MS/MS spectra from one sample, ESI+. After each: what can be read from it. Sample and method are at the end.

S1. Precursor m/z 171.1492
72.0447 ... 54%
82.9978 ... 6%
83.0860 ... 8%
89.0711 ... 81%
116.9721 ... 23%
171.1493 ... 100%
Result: Ion C9H19N2O+, likely [M+H]+ of C9H18N2O; structure open. Retention time: 673 s.
Fragment ions: 171.1493 C9H19N2O+ precursor | 89.0711 C3H9N2O+ (C6H10 lost) | 83.0860 C6H11+ (C3H8N2O lost) | 72.0447 C3H6NO+ (C6H13N lost)
Possible structures for C9H18N2O [M+H]+ (probability): 3-Cyclohexyl-1,1-dimethylurea, CN(C)C(=O)NC1CCCCC1, p=0.24 | 3-(cyclohexylamino)propanamide, NC(=O)CCNC1CCCCC1, p=0.03 | something else, p=0.73

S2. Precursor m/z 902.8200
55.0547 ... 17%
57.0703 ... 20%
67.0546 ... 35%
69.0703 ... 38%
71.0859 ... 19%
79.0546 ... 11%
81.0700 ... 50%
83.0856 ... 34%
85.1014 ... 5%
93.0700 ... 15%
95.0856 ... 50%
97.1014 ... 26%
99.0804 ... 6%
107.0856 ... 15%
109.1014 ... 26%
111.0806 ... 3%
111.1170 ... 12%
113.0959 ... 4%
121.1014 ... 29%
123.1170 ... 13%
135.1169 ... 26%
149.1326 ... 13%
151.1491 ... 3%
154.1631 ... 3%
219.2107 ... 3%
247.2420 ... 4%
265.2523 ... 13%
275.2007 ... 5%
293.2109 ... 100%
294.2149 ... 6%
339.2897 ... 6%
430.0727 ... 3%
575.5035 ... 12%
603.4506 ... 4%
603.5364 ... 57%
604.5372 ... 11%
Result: Level 3: TG 54:3 | C57H104O6 | [M+NH4]+. Retention time: 703 s.
Fragment ions: 603.5364 C39H71O4+ | 575.5035 C37H67O4+ | 339.2897 C21H39O3+ | 293.2109 C18H29O3+ | 275.2007 C18H27O2+ | 265.2523 C18H33O+ | 149.1326 C11H17+ | 135.1169 C10H15+ | 123.1170 C9H15+ | 121.1014 C9H13+ | 111.1170 C8H15+ | 109.1014 C8H13+ | 107.0856 C8H11+ | 99.0804 C6H11O+ | 97.1014 C7H13+ | 95.0856 C7H11+ | 93.0700 C7H9+ | 85.1014 C6H13+ | 83.0856 C6H11+ | 81.0700 C6H9+ | 79.0546 C6H7+ | 71.0859 C5H11+ | 69.0703 C5H9+ | 67.0546 C5H7+ | 57.0703 C4H9+ | 55.0547 C4H7+

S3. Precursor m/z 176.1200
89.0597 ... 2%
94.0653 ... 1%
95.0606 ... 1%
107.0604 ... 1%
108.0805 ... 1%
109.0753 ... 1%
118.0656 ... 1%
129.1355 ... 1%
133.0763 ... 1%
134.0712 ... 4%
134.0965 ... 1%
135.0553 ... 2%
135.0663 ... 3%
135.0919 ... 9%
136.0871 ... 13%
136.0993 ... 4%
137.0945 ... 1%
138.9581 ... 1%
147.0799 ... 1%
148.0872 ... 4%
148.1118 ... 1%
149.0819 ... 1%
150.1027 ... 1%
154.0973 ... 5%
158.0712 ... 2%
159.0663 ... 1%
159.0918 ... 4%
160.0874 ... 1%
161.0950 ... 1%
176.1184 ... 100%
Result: Ion formula C10H14N3+; adduct and structure open. Retention time: 705 s.
Fragment ions: 176.1184 C10H14N3+ precursor | 161.0950 C9H11N3+• | 160.0874 C9H10N3+ (CH4 lost) | 159.0918 C10H11N2+ (NH3 lost) | 150.1027 C8H12N3+ (C2H2 lost) | 148.0872 C8H10N3+ (C2H4 lost) | 136.0993 C8H12N2+• | 136.0871 C7H10N3+ (C3H4 lost) | 135.0919 C8H11N2+ (C2H3N lost) | 134.0965 C9H12N+ (CH2N2 lost) | 134.0712 C7H8N3+ (C3H6 lost) | 133.0763 C8H9N2+ (C2H5N lost) | 118.0656 C8H8N+ (C2H6N2 lost) | 109.0753 C6H9N2+ (C4H5N lost) | 108.0805 C7H10N+ (C3H4N2 lost) | 107.0604 C6H7N2+ (C4H7N lost) | 95.0606 C5H7N2+ (C5H7N lost) | 94.0653 C6H8N+ (C4H6N2 lost)

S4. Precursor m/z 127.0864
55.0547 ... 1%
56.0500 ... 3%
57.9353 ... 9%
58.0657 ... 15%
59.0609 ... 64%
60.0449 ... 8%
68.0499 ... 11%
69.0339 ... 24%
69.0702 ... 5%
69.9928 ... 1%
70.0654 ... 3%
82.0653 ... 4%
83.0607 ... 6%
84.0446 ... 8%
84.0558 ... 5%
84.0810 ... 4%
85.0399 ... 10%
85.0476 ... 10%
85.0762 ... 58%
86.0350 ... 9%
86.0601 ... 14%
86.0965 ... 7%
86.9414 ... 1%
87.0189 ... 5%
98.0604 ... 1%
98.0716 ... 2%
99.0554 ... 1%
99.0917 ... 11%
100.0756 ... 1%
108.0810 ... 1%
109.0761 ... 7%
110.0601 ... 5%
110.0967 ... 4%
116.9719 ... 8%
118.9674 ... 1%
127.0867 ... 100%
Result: Ion C6H11N2O+, likely [M+H]+ of C6H10N2O; structure open. Retention time: 705 s.
Fragment ions: 127.0867 C6H11N2O+ precursor | 110.0601 C6H8NO+ (NH3 lost) | 109.0761 C6H9N2+ (H2O lost) | 99.0917 C5H11N2+ (CO lost) | 86.0601 C4H8NO+ (C2H3N lost) | 85.0762 C4H9N2+ (C2H2O lost) | 85.0399 C3H5N2O+ (C3H6 lost) | 84.0810 C5H10N+ (HNCO lost) | 84.0446 C4H6NO+ (C2H5N lost) | 83.0607 C4H7N2+ (C2H4O lost) | 82.0653 C5H8N+ (CH3NO lost) | 70.0654 C4H8N+ (C2H3NO lost) | 69.0702 C5H9+ (CH2N2O lost) | 69.0339 C4H5O+ (C2H6N2 lost) | 68.0499 C4H6N+ (C2H5NO lost) | 60.0449 C2H6NO+ (C4H5N lost) | 59.0609 C2H7N2+ (C4H4O lost) | 58.0657 C3H8N+ (C3H3NO lost) | 56.0500 C3H6N+ (C3H5NO lost)
Possible structures for C6H10N2O [M+H]+ (probability): 2,4-dimethyl-4,5-dihydro-1H-pyrimidin-6-one, CC1=NC(C)CC(=O)N1, p=0.45 | 2-methyl-1,4,5,6-tetrahydro-1,3-diazepin-7-one, CC1=NCCCC(=O)N1, p=0.06 | something else, p=0.49

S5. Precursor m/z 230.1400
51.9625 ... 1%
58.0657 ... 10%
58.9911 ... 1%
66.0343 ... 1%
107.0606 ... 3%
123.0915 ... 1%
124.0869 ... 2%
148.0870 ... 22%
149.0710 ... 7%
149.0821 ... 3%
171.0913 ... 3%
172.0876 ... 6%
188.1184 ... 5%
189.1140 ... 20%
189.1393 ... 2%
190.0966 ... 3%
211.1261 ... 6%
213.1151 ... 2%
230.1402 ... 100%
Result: Ion formula C12H16N5+; adduct and structure open. Retention time: 706 s.
Fragment ions: 230.1402 C12H16N5+ precursor | 189.1140 C10H13N4+ (C2H3N lost) | 188.1184 C11H14N3+ (CH2N2 lost) | 172.0876 C10H10N3+ (C2H6N2 lost) | 171.0913 C11H11N2+ (CH5N3 lost) | 149.0821 C7H9N4+ (C5H7N lost) | 148.0870 C8H10N3+ (C4H6N2 lost) | 124.0869 C6H10N3+ | 123.0915 C7H11N2+ | 107.0606 C6H7N2+ | 66.0343 C4H4N+ | 58.0657 C3H8N+

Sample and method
Organism or sample type: Mus musculus
Instrument: Q Exactive
Preparation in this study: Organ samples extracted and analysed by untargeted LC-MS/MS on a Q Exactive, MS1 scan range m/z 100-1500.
Sex: female
Data set: ABX 3D Mouse Plates 22-28
